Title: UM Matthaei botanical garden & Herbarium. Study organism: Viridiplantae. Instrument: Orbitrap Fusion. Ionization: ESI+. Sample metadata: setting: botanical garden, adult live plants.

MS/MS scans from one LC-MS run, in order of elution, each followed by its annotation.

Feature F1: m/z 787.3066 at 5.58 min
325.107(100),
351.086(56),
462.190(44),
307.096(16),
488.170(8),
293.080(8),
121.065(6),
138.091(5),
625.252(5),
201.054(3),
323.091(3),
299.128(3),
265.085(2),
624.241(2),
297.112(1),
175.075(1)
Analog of Grossamide or its isomer (COc1cc(C2Oc3c(OC)cc(C=CC(=O)NCCc4ccc(O)cc4)cc3C2C(=O)NCCc2ccc(O)cc2)ccc1O); mass difference +162.0528, +C6H10O5. 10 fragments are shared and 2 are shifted. That gives C42H46N2O13 ([M+H]+). The link is tentative.
Fragment ions: m/z 121.065 C8H9O+ | m/z 201.054 C12H9O3+ | m/z 265.085 C17H13O3+ | m/z 297.112 C18H17O4+ | m/z 299.128 C18H19O4+ | m/z 307.096 C19H15O4+ | m/z 325.107 C19H17O5+ | m/z 351.086 C20H15O6+ | m/z 462.190 C27H28NO6+

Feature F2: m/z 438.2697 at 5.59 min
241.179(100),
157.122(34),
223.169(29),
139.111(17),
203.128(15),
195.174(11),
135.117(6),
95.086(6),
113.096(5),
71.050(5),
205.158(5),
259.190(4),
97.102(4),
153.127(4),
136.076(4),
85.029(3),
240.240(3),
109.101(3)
Likely formula C20H36O9 ([M+NH4]+, ion C20H40NO9+).
Fragment ions: m/z 71.050 C4H7O+ | m/z 95.086 C7H11+ | m/z 113.096 C7H13O+ | m/z 135.117 C10H15+ | m/z 139.111 C9H15O+ | m/z 157.122 C9H17O2+ | m/z 195.174 C13H23O+ | m/z 203.128 C10H19O4+ | m/z 205.158 C14H21O+ | m/z 223.169 C14H23O2+ | m/z 241.179 C14H25O3+ | m/z 259.190 C14H27O4+

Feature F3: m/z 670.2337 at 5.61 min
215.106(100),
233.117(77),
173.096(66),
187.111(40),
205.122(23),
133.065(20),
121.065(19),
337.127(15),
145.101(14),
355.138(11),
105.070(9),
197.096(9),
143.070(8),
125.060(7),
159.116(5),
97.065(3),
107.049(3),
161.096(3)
Ion formula probably C30H40NO16+.
Fragment ions: m/z 105.070 C8H9+ | m/z 121.065 C8H9O+ | m/z 125.060 C7H9O2+ | m/z 133.065 C9H9O+ | m/z 143.070 C7H11O3+ | m/z 145.101 C11H13+ | m/z 159.116 C12H15+ | m/z 173.096 C12H13O+ | m/z 187.111 C13H15O+ | m/z 197.096 C14H13O+ | m/z 205.122 C13H17O2+ | m/z 215.106 C14H15O2+ | m/z 233.117 C14H17O3+ | m/z 337.127 C17H21O7+ | m/z 355.138 C17H23O8+
